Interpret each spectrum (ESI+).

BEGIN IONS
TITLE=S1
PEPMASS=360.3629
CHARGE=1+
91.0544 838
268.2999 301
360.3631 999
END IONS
Cetalkonium, CCCCCCCCCCCCCCCC[N+](C)(C)Cc1ccccc1 or a close isomer (C25H46N, [M]+). Estimated probability 0.97. RT = 11.4 min.
Possible structures for C25H46N [M]+ (probability): 97% Cetalkonium, CCCCCCCCCCCCCCCC[N+](C)(C)Cc1ccccc1 | 3% something else

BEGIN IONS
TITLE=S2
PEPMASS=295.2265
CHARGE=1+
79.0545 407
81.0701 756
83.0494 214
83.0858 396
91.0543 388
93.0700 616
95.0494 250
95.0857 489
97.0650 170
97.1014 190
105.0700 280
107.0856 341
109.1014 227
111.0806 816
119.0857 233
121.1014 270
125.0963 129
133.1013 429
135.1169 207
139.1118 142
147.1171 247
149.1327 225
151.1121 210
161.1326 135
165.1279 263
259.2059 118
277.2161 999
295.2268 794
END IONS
Ion formula C18H31O3+; adduct and structure open. Estimated probability 1.00. RT = 11.4 min

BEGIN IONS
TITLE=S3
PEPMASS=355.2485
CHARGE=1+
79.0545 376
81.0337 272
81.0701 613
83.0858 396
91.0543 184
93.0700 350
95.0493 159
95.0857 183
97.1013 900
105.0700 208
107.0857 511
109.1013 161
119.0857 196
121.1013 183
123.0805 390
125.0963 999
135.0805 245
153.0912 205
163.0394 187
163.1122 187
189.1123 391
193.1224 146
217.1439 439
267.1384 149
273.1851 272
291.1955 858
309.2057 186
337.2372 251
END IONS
C20H35O5+; most likely C20H34O5 as [M+H]+. No structure assigned. Estimated probability 0.97. RT = 11.4 min

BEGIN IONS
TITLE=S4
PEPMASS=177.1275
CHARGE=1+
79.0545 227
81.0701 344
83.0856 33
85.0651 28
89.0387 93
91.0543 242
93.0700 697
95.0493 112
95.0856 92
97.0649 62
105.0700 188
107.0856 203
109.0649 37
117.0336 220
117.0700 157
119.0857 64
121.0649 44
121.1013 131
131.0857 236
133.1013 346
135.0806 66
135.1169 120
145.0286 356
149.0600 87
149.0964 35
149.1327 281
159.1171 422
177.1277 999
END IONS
Ion formula C12H17O+; adduct and structure open. Estimated probability 1.00. RT = 11.3 min

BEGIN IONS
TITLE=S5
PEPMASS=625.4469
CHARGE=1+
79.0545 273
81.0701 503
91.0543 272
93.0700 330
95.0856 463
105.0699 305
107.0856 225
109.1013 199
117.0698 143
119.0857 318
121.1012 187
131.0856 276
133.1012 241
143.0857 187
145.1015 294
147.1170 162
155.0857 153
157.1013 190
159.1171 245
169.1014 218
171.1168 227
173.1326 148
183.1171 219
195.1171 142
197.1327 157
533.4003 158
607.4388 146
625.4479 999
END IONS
Tentative composition C39H61O6+. Estimated probability 0.81. RT = 11.2 min

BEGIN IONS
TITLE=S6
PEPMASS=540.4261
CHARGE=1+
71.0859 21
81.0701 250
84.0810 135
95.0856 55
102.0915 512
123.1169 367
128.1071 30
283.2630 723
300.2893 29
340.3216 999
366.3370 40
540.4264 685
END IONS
Ion formula C31H58NO6+; adduct and structure open. Likely class: Fatty Acyls. Estimated probability 0.99. RT = 11.3 min

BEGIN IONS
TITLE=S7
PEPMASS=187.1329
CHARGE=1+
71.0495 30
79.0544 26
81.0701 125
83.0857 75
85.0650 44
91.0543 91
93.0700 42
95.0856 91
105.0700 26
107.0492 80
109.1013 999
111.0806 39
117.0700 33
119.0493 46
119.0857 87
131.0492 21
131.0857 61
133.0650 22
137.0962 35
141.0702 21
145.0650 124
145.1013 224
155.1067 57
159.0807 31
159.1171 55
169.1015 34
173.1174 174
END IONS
C10H19O3+; most likely C10H18O3 as [M+H]+. No structure assigned. Estimated probability 0.95. RT = 11.3 min.
Possible structures for C10H18O3 [M+H]+ (probability): 29% Methyl 9-oxononanoate, COC(=O)CCCCCCCC=O | 71% something else

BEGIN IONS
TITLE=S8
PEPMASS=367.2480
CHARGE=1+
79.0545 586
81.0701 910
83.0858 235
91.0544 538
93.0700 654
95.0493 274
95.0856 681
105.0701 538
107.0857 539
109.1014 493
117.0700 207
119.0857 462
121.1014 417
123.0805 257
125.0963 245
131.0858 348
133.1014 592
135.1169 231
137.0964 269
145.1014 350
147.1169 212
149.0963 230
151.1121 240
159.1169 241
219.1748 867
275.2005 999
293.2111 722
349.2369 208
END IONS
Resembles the [M+H-H2O]+ spectrum of FA 18:2;O3 (m/z 311.2217); the precursor differs by +C3H4O. Ion formula C21H35O5+. The scaffold is a hypothesis. RT = 11.4 min

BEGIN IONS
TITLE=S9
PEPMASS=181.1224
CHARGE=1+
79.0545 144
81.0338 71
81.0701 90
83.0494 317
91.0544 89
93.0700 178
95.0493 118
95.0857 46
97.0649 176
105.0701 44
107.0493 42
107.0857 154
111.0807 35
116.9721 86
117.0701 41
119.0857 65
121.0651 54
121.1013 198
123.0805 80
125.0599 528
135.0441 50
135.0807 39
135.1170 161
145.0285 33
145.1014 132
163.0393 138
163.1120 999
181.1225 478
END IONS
C11H17O2+; most likely C11H16O2 as [M+H]+. No structure assigned. Estimated probability 0.93. RT = 11.4 min.
Possible structures for C11H16O2 [M+H]+ (probability): 10% 3-methyl-1-(7-oxabicyclo[2.2.1]heptan-2-yl)but-2-en-1-one, CC(C)=CC(=O)C1CC2CCC1O2 | 6% 2,2-dimethyl-5,6,7,8-tetrahydro-3H-chromen-4-one, CC1(C)CC(=O)C2=C(CCCC2)O1 | 3% CC(C)=CC(=O)CC1CCCC1=O (in silico) | 81% something else

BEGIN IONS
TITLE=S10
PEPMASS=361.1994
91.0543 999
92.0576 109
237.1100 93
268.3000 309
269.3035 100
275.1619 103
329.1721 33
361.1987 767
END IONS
Unknown. RT = 11.5 min

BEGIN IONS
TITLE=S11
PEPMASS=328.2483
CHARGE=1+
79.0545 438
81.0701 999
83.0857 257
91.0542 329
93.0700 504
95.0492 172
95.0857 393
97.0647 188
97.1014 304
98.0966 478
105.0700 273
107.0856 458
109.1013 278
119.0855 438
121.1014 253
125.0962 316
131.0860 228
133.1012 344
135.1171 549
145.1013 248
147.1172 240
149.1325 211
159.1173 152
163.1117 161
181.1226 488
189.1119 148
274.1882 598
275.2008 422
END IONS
Ion formula C18H34NO4+; adduct and structure open. Estimated probability 1.00. RT = 11.2 min

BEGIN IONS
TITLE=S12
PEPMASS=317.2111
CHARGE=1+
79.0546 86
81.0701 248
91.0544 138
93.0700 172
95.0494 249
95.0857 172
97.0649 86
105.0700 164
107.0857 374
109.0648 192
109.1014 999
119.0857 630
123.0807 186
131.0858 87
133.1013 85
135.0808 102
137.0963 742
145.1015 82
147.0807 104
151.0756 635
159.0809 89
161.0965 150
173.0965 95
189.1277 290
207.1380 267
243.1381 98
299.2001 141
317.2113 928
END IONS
C20H29O3+; most likely C20H28O3 as [M+H]+. No structure assigned. Estimated probability 0.80. RT = 11.4 min.
Possible structures for C20H28O3 [M+H]+ (probability): 9% hydroxyretinoate, CC(C=CC1=C(C)C(O)CCC1(C)C)=CC=CC(C)=CC(=O)O | 7% CC(C=CC1=C(C)C(=O)C(O)CC1(C)C)=CC=CC(C)=CCO | 5% CC(C=CC=C(C)C=CC(=O)C1(C)CC(O)CC1(C)C)=CC=O | 3% CC(C=CC=C(C)C=CC12OC1(C)CC(O)CC2(C)C)=CC=O (in silico) | 76% something else

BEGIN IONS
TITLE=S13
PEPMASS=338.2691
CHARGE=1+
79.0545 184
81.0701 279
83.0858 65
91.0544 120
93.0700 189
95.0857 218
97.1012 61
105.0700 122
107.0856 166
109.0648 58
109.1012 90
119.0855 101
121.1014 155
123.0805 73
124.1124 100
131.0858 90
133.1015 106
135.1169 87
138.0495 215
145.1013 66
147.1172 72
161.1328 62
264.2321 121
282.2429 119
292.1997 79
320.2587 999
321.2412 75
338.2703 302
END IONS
C20H36NO3+; most likely C20H35NO3 as [M+H]+. No structure assigned. Estimated probability 0.82. RT = 11.3 min

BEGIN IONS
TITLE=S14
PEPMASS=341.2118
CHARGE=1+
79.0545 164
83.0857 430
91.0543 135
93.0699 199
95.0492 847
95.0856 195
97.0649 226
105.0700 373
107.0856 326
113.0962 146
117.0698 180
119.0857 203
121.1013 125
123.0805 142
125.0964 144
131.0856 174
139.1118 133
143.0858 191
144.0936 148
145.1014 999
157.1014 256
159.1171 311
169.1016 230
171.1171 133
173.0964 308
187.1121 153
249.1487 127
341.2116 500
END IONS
Ion formula C22H29O3+; adduct and structure open. Estimated probability 0.99. RT = 11.2 min

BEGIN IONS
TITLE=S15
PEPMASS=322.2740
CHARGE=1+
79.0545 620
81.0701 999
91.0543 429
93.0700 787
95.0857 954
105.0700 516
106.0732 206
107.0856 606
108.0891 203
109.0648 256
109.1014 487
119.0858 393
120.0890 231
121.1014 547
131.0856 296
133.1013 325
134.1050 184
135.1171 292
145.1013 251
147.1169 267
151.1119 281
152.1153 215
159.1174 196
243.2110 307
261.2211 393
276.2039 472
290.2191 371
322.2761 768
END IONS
Ion formula C20H36NO2+; adduct and structure open. Estimated probability 1.00. RT = 11.3 min

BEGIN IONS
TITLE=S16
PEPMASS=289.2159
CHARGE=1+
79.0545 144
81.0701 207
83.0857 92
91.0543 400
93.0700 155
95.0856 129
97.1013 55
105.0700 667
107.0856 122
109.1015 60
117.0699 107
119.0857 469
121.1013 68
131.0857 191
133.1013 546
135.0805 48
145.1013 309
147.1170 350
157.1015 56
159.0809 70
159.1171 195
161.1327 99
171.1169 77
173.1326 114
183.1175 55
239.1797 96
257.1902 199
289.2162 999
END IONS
Ion formula C19H29O2+; adduct and structure open. Estimated probability 1.00. RT = 11.3 min

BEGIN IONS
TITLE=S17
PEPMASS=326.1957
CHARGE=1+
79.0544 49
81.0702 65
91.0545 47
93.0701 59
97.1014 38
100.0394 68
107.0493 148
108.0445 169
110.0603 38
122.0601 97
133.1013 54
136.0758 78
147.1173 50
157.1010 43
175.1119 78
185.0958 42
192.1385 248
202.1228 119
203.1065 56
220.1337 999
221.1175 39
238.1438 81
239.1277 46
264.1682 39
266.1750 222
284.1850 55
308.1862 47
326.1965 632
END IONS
Tentative composition C17H28NO5+. Estimated probability 0.87. RT = 11.2 min

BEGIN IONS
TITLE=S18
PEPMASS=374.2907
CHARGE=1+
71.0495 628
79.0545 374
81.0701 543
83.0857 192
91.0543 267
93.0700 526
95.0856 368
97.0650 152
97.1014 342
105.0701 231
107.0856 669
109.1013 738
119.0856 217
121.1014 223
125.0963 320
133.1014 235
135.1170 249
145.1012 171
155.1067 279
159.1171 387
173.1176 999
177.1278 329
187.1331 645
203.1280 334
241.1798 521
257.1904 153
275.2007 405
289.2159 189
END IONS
C20H40NO5+; most likely C20H36O5 as [M+NH4]+. No structure assigned. Estimated probability 0.95. RT = 11.3 min

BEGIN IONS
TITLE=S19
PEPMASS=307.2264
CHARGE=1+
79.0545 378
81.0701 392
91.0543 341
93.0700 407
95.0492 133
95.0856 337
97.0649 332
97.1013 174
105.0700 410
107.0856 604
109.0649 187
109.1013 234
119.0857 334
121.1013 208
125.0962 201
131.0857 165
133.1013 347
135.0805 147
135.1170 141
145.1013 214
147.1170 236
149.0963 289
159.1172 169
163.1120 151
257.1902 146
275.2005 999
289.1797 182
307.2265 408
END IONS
Ion formula C19H31O3+; adduct and structure open. Estimated probability 1.00. RT = 11.3 min.
Possible structures for C19H30O3 [M+H]+ (probability): 10% CCC=CCC1C(=O)C=CC1CCCCCCCC(=O)OC | 90% something else

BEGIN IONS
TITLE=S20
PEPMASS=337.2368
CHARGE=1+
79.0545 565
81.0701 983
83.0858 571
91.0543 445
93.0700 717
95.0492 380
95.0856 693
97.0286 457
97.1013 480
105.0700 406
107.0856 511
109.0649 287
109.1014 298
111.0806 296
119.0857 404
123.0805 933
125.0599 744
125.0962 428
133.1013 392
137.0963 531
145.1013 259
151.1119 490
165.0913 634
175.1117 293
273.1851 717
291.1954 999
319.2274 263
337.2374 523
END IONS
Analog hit: FA 18:3;O2 | [M+H-H2O]+ | delta +44.0262 | +C2H4O. Ion formula C20H33O4+. The formula is firmer than the structure. RT = 11.2 min

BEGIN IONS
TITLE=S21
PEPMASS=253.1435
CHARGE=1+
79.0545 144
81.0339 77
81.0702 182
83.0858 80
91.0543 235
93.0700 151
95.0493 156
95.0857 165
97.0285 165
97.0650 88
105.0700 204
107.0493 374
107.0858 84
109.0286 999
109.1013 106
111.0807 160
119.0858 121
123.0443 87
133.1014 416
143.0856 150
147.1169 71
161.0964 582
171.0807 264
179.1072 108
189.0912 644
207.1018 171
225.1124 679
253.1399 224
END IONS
C14H21O4+; most likely C14H20O4 as [M+H]+. No structure assigned. Estimated probability 0.79. RT = 11.4 min.
Possible structures for C14H20O4 [M+H]+ (probability): 8% ethyl 7-(3,5-dioxocyclopenten-1-yl)heptanoate, CCOC(=O)CCCCCCC1=CC(=O)CC1=O | 8% CCOC(=O)CCCCCCC1C(=O)C=CC1=O (in silico) | 84% something else

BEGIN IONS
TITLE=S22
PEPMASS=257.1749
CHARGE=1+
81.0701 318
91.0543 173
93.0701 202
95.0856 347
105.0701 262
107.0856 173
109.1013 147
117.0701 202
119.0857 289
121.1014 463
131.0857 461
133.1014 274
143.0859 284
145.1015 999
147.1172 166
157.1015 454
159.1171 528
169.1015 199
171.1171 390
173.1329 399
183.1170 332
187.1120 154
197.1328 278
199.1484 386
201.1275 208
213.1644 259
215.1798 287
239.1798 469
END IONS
C14H25O4+; most likely C14H24O4 as [M+H]+. No structure assigned. Estimated probability 0.91. RT = 11.4 min

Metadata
Organism listed for the study: Solanum lycopersicum
Mass spectrometer: Q Exactive
This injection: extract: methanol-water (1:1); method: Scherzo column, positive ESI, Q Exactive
Data set: Tomato Endophyte Positive Mode
